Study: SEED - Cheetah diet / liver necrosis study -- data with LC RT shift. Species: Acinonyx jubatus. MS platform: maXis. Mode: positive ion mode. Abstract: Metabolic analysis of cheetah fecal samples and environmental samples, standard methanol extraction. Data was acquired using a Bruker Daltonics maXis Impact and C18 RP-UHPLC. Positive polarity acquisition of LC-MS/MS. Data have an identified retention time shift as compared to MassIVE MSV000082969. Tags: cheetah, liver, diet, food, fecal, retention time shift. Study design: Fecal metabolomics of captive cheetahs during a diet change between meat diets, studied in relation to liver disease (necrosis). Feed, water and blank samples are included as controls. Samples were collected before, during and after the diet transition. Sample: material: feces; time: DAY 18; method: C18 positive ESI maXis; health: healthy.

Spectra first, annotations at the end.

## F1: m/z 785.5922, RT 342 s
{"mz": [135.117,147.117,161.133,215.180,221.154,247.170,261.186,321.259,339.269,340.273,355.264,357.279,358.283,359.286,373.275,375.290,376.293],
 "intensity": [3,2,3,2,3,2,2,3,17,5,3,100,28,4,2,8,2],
 "ann": ["","","","","","","","","C24H35O+","","","C24H37O2+","","","","C24H39O3+",""]}
## F2: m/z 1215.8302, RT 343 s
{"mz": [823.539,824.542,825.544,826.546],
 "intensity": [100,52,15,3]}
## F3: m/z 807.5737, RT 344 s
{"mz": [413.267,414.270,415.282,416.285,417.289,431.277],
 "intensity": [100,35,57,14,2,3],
 "ann": ["C24H38NaO4+","","C24H40NaO4+","","",""]}
## F4: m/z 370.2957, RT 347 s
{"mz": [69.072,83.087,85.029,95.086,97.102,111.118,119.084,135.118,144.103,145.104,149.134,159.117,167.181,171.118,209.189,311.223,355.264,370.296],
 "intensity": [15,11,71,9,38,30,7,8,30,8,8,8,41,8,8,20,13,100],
 "ann": ["","C6H11+","C4H5O2+","C7H11+","C7H13+","","","C10H15+","C7H14NO2+","","C11H17+","C12H15+","C12H23+","C13H15+","","C18H31O4+","","C21H40NO4+ precursor"]}
## F5: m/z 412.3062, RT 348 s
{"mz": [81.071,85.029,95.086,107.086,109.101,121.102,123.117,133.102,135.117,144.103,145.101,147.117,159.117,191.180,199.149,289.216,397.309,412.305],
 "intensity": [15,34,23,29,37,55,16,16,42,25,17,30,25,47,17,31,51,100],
 "ann": ["C6H9+","C4H5O2+","C7H11+","C8H11+","C8H13+","C9H13+","C9H15+","C10H13+","C10H15+","C7H14NO2+","C11H13+","C11H15+","C12H15+","C14H23+","C15H19+","","","C23H42NO5+ precursor"]}
## F6: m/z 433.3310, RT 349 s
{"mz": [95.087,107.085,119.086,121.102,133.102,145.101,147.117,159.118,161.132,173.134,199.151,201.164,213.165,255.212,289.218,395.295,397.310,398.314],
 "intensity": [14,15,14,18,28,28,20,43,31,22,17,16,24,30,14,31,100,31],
 "ann": ["","C8H11+","C9H11+","C9H13+","C10H13+","C11H13+","C11H15+","C12H15+","C12H17+","C13H17+","","C15H21+","C16H21+","C19H27+","C19H29O2+","","C27H41O2+",""]}
## F7: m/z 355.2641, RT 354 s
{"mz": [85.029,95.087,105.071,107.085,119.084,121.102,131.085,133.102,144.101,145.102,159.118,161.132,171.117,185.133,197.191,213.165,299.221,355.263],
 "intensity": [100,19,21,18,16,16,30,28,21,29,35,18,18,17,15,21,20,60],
 "ann": ["C4H5O2+","","C8H9+","C8H11+","","C9H13+","C10H11+","C10H13+","","C11H13+","C12H15+","C12H17+","C13H15+","C14H17+","C13H25O+","C16H21+","","C24H35O2+ precursor"]}
## F8: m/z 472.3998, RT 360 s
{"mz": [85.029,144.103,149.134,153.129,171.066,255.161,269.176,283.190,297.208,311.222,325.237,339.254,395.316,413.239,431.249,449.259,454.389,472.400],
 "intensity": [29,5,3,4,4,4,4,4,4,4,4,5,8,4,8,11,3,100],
 "ann": ["C4H5O2+","C7H14NO2+","","C10H17O+","C8H11O4+","C14H23O4+","","","","","","","C24H43O4+","","","","C27H52NO4+","C27H54NO5+ precursor"]}
## F9: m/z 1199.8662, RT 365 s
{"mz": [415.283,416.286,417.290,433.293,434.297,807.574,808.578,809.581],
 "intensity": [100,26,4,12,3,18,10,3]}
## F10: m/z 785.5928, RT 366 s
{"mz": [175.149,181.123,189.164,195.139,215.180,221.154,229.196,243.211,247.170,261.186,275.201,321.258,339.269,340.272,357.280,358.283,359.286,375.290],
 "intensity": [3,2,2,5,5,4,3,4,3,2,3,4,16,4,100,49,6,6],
 "ann": ["","","","C12H19O2+","C16H23+","","","","","","","C24H33+","C24H35O+","","C24H37O2+","","","C24H39O3+"]}
## F11: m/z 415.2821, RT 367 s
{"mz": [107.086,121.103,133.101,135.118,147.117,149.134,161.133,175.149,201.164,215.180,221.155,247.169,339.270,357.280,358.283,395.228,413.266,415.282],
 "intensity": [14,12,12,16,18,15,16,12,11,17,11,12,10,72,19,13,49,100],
 "ann": ["C8H11+","","C10H13+","C10H15+","C11H15+","C11H17+","C12H17+","C13H19+","C15H21+","C16H23+","C14H21O2+","C16H23O2+","C24H35O+","C24H37O2+","","","","C24H40NaO4+ precursor"]}
## F12: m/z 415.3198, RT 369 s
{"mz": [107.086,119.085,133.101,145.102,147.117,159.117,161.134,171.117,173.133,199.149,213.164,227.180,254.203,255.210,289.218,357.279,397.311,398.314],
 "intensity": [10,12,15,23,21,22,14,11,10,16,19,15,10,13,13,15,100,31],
 "ann": ["C8H11+","C9H11+","C10H13+","C11H13+","C11H15+","C12H15+","C12H17+","C13H15+","C13H17+","C15H19+","C16H21+","C17H23+","","","C19H29O2+","C24H37O2+","C27H41O2+",""]}
## F13: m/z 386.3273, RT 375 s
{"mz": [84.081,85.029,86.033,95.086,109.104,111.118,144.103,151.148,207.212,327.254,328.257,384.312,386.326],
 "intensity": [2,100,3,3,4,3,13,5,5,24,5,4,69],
 "ann": ["","C4H5O2+","","","","","C7H14NO2+","C11H19+","C15H27+","C19H35O4+","","","C22H44NO4+ precursor"]}
## F14: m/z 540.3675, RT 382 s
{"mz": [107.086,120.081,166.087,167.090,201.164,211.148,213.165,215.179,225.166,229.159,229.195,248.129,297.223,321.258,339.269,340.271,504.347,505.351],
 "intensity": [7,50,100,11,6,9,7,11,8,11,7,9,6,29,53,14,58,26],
 "ann": ["C8H11+","C8H10N+","C9H12NO2+","","C15H21+","C16H19+","C16H21+","C16H23+","","C16H21O+","C17H25+","C14H18NO3+","C21H29O+","C24H33+","C24H35O+","","C33H46NO3+",""]}
## F15: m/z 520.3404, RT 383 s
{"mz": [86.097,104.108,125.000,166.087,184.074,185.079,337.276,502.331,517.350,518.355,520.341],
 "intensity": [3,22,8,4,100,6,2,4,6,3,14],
 "ann": ["","C5H14NO+","C2H6O4P+","","C5H15NO4P+","","","C26H49NO6P+","","","C26H51NO7P+ precursor"]}
## F16: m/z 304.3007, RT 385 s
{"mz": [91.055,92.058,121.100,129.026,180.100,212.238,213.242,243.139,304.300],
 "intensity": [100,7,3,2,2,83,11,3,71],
 "ann": ["C7H7+","","","","","C14H30N+","","","C21H38N+ precursor"]}
## F17: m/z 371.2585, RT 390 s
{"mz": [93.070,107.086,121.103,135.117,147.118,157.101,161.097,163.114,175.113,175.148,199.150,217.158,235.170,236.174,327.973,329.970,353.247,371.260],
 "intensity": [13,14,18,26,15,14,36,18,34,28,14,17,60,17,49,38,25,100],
 "ann": ["C7H9+","C8H11+","","C10H15+","C11H15+","C12H13+","C11H13O+","","C12H15O+","C13H19+","","C15H21O+","C15H23O2+","","","","C24H33O2+","C24H35O3+ precursor"]}
## F18: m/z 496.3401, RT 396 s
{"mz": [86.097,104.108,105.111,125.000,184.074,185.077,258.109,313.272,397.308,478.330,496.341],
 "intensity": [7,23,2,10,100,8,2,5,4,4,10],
 "ann": ["C5H12N+","C5H14NO+","","C2H6O4P+","C5H15NO4P+","","","","C20H46O5P+","C24H49NO6P+","C24H51NO7P+ precursor"]}
## F19: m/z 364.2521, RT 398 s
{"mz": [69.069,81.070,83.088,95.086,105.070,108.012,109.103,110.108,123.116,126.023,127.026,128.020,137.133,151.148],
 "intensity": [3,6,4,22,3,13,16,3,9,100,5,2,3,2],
 "ann": ["","C6H9+","","C7H11+","","C2H6NO2S+","C8H13+","","C9H15+","C2H8NO3S+","","","",""]}
## F20: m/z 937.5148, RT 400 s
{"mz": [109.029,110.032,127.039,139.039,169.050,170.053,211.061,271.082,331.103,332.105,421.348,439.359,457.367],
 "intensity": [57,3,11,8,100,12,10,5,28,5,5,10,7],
 "ann": ["C6H5O2+","","C6H7O3+","C7H7O3+","C8H9O4+","","C10H11O5+","C12H15O7+","C14H19O9+","","C30H45O+","C30H47O2+","C30H49O3+"]}

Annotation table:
F1 (785.5922): Ion formula C48H81O8+; adduct and structure open. Class: Steroids and steroid derivatives.
Ranked candidates for C24H40O4 [2M+H]+: Deoxycholic acid, CC(CCC(=O)O)C1CCC2C3CCC4CC(O)CCC4(C)C3CC(O)C12C, p=0.30; ChenoDeoxyCholic acid, CC(CCC(=O)O)C1CCC2C3C(O)CC4CC(O)CCC4(C)C3CCC12C, p=0.13; Hyodeoxycholic acid, CC(CCC(=O)O)C1CCC2C3CC(O)C4CC(O)CCC4(C)C3CCC12C, p=0.05; CC(CCC(=O)O)C1CCC2C3CCC4CC(O)CCC4(C)C3C(O)CC12C, p=0.04; 1beta,3alpha-Dihydroxy-5beta-cholan-24-oic Acid, CC(CCC(=O)O)C1CCC2C3CCC4CC(O)CC(O)C4(C)C3CCC12C, p=0.03; something else, p=0.45
F2 (1215.8302): No confident match or formula.
F3 (807.5737): Ion formula C48H80NaO8+; adduct and structure open. Class: Steroids and steroid derivatives.
F4 (370.2957): [M+H]+ of CAR 14:1, C21H39NO4 (rule-based lipid annotation).
F5 (412.3062): Level 3: CAR 16:2;O | C23H41NO5 | [M+H]+. Only the carbons, unsaturation and extra oxygens of the chain are known.
F6 (433.3310): Ion formula C27H45O4+; adduct and structure open. Class: Steroids and steroid derivatives.
Ranked candidates: 3beta,4beta-dihydroxycholest-5-en-26-oate, CC(CCCC(C)C1CCC2C3CC=C4C(O)C(O)CCC4(C)C3CCC12C)C(=O)O as [M+H]+, p=0.05; trihydroxycholestanoic acid, CC(CCCC(C)C1CCC2C3C(O)CC4CC(O)CCC4(C)C3CC(O)C12C)C(=O)O as [M+H-H2O]+, p=0.04; CC(CCCC(C)C1CC(O)C2C3C(O)CC4CC(O)CCC4(C)C3CCC12C)C(=O)O as [M+H-H2O]+, p=0.03; CC(CCCC(C)C1C(O)CC2C3C(O)CC4CC(O)CCC4(C)C3CCC21C)C(=O)O as [M+H-H2O]+, p=0.03; something else, p=0.85
F7 (355.2641): Ion formula C24H35O2+; adduct and structure open.
F8 (472.3998): Fragments are those of a acylcarnitine. Mass fits CAR 20:0;O, C27H53NO5, as [M+H]+. The places of the oxygens and of any double bond are not determined.
F9 (1199.8662): No annotation.
F10 (785.5928): Ion formula C48H81O8+; adduct and structure open. Class: Steroids and steroid derivatives.
Ranked candidates for C24H40O4 [2M+H]+: Deoxycholic acid, CC(CCC(=O)O)C1CCC2C3CCC4CC(O)CCC4(C)C3CC(O)C12C, p=0.30; ChenoDeoxyCholic acid, CC(CCC(=O)O)C1CCC2C3C(O)CC4CC(O)CCC4(C)C3CCC12C, p=0.13; Hyodeoxycholic acid, CC(CCC(=O)O)C1CCC2C3CC(O)C4CC(O)CCC4(C)C3CCC12C, p=0.05; CC(CCC(=O)O)C1CCC2C3CCC4CC(O)CCC4(C)C3C(O)CC12C, p=0.04; 1beta,3alpha-Dihydroxy-5beta-cholan-24-oic Acid, CC(CCC(=O)O)C1CCC2C3CCC4CC(O)CC(O)C4(C)C3CCC12C, p=0.03; something else, p=0.45
F11 (415.2821): C24H40O4, [M+Na]+: Deoxycholic acid or an isomer (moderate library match). CC(CCC(=O)O)C1CCC2C3CCC4CC(O)CCC4(C)C3CC(O)C12C Could also be ChenoDeoxyCholic acid (CC(CCC(=O)O)C1CCC2C3C(O)CC4CC(O)CCC4(C)C3CCC12C). (Lipids and lipid-like molecules > Steroids and steroid derivatives) Possibly an in-source product of F9.
F12 (415.3198): Ion formula C27H43O3+; adduct and structure open. Class: Steroids and steroid derivatives.
F13 (386.3273): Fragments are those of a acylcarnitine. Mass fits CAR 15:0, C22H43NO4, as [M+H]+.
F14 (540.3675): C33H49NO5, seen as [M+H]+. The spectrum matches Phe-DCA, CC(CCC(=O)NC(Cc1ccccc1)C(=O)O)C1CCC2C3CCC4CC(O)CCC4(C)C3CC(O)C12C (MSI level 2). The spectrum does not separate it from Phenylalanine conjugated chenodeoxycholic acid (CC(CCC(=O)NC(Cc1ccccc1)C(=O)O)C1CCC2C3C(O)CC4CC(O)CCC4(C)C3CCC12C).
F15 (520.3404): Lipid: LPC 18:2 (C26H50NO7P, [M+H]+). Double-bond position and branching are not determined.
F16 (304.3007): Benzododecinium, CCCCCCCCCCCC[N+](C)(C)Cc1ccccc1 or a close isomer (C21H38N, [M]+). Class: Benzene and substituted derivatives.
Ranked candidates for C21H38N [M]+: Benzododecinium, CCCCCCCCCCCC[N+](C)(C)Cc1ccccc1, p=0.96; something else, p=0.04
F17 (371.2585): Ion formula C24H35O3+; adduct and structure open.
F18 (496.3401): Lipid: LPC 16:0 (C24H50NO7P, [M+H]+). The spectrum gives chain length, not branching or attachment site.
F19 (364.2521): Level 2: Tau-C16:0 | C18H37NO4S | [M+H]+ | C(CCCCCC)CCCCCCCCC(=O)NCCS(=O)(=O)O Branching and double-bond position are not determined by this spectrum. (Lipids and lipid-like molecules > Fatty Acyls)
F20 (937.5148): Ion formula C49H77O17+; adduct and structure open. Class: Prenol lipids.
